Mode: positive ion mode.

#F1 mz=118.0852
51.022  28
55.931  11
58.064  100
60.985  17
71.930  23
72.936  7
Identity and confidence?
Composition C5H12NO2+; not identified further. Likely class: Carboxylic acids and derivatives. It comes off at 7 s.
Peaks:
51.022 C4H3+ loss of CH9NO2
58.064 C3H8N+ loss of C2H4O2

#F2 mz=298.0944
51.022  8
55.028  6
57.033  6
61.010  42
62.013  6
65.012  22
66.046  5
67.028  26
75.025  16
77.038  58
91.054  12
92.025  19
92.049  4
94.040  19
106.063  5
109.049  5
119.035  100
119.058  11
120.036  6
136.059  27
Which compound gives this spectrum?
C11H15N5O3S, [M+H]+: 5'-methylthioadenosine or an isomer (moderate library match). C1(CSC)OC(n2cnc3c(N)ncnc32)C(O)C1O. (Nucleosides, nucleotides, and analogues > 5-deoxyribonucleosides). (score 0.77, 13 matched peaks). It comes off at 45 s.
Peaks:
55.028 C2H3N2+
61.010 C2H5S+
65.012 C3HN2+
67.028 C3H3N2+
75.025 C3H7S+
92.025 C4H2N3+
94.040 C4H4N3+
109.049 C4H5N4+
119.035 C5H3N4+

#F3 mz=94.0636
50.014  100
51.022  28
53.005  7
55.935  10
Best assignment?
Composition C6H8N+; not identified further. Likely class: Benzene and substituted derivatives. It comes off at 69 s.
Peaks:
51.022 C4H3+ loss of C2H5N

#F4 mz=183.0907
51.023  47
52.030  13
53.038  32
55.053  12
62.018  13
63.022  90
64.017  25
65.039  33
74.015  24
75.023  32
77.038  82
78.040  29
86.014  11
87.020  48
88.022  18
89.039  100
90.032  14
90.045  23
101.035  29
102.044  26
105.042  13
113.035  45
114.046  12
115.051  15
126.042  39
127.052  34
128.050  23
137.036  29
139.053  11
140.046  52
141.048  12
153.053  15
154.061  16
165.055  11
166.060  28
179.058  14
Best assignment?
Likely formula C12H10N2 ([M+H]+, ion C12H11N2+). It comes off at 100 s.
Chance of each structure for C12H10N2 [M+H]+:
5,10-dihydrophenazine, c1ccc2c(c1)Nc1ccccc1N2: 0.07
9H-carbazol-3-amine, Nc1ccc2[nH]c3ccccc3c2c1: 0.05
none of these: 0.88
Peaks:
51.023 C4H3+
53.038 C4H5+
55.053 C4H7+
63.022 C5H3+
64.017 C4H2N+
65.039 C5H5+
77.038 C6H5+
89.039 C7H5+ loss of C5H6N2
90.032 C6H4N+ loss of C6H7N
128.050 C9H6N+ loss of C3H5N
139.053 C11H7+ loss of CH4N2

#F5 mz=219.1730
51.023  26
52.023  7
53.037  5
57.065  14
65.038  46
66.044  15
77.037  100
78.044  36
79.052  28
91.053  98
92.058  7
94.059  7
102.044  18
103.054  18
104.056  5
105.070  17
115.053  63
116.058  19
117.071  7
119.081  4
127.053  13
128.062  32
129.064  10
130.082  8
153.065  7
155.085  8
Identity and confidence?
Composition C15H23O+; not identified further. It comes off at 104 s.
Peaks:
51.023 C4H3+
65.038 C5H5+
77.037 C6H5+
79.052 C6H7+
91.053 C7H7+
103.054 C8H7+
105.070 C8H9+
115.053 C9H7+
117.071 C9H9+

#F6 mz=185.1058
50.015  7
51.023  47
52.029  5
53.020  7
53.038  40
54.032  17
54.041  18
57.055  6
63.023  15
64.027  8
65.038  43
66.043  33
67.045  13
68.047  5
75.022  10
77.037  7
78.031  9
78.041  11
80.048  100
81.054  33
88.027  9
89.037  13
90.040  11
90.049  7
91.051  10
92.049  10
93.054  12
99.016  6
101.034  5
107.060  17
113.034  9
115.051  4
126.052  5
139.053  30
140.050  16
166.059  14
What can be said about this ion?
Likely formula C12H12N2 ([M+H]+, ion C12H13N2+). It comes off at 107 s.
Peaks:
51.023 C4H3+
53.038 C4H5+
63.023 C5H3+
65.038 C5H5+
80.048 C5H6N+
89.037 C7H5+ loss of C5H8N2
92.049 C6H6N+ loss of C6H7N
107.060 C6H7N2+ loss of C6H6
139.053 C11H7+ loss of CH6N2
140.050 C10H6N+ loss of C2H7N

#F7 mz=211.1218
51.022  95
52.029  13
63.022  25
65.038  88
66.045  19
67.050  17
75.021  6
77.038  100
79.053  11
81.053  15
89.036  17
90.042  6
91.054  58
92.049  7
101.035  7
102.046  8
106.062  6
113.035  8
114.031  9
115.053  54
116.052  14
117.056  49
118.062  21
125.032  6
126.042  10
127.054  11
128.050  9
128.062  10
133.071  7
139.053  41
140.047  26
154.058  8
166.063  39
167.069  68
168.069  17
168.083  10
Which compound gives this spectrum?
Likely formula C14H14N2 ([M+H]+, ion C14H15N2+). It comes off at 111 s.
Chance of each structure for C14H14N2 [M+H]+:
N,N-diphenylaziridin-1-amine, c1ccc(N(c2ccccc2)N2CC2)cc1: 0.07
2-ethenyl-1,1-diphenylhydrazine, C=CNN(c1ccccc1)c1ccccc1: 0.05
none of these: 0.88
Peaks:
51.022 C4H3+
63.022 C5H3+
65.038 C5H5+
77.038 C6H5+
79.053 C6H7+
91.054 C7H7+
92.049 C6H6N+
115.053 C9H7+ loss of C5H8N2
127.054 C10H7+ loss of C4H8N2
128.050 C9H6N+ loss of C5H9N
139.053 C11H7+ loss of C3H8N2

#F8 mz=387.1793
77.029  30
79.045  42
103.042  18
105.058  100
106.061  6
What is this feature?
Not annotated. It comes off at 122 s.

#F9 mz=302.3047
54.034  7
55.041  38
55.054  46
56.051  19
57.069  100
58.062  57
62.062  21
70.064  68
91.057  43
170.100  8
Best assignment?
Likely formula C18H39NO2 ([M+H]+, ion C18H40NO2+). Likely class: Organonitrogen compounds. It comes off at 129 s.
Peaks:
54.034 C3H4N+
55.054 C4H7+
56.051 C3H6N+
57.069 C4H9+
70.064 C4H8N+

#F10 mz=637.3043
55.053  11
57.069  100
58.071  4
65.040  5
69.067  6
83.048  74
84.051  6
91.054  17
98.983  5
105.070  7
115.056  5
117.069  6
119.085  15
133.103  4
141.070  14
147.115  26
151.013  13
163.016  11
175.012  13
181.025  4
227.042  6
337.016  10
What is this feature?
Formula C23H46N6O13 ([M+Na]+), rings plus double bonds: 4. No structure assigned. It comes off at 170 s.
Peaks:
55.053 C4H7+
57.069 C4H9+
65.040 C5H5+
83.048 C5H7O+
91.054 C7H7+
105.070 C8H9+
119.085 C9H11+
141.070 C11H9+

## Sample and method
Species: Antarctic bacteria
MS platform: Agilent QTOF
Study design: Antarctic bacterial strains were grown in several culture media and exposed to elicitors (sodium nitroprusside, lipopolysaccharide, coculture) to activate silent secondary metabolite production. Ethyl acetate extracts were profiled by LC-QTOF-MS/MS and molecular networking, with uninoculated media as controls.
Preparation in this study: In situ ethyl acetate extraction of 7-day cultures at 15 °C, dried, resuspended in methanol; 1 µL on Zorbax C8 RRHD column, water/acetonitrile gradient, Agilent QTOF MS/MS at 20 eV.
Run details: medium: ISP4; treatment: sodium nitroprusside (SNP)
Dataset: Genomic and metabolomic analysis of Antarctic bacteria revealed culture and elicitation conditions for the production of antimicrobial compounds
Keywords: Metabolome, Antarctic, Bacteria
MassIVE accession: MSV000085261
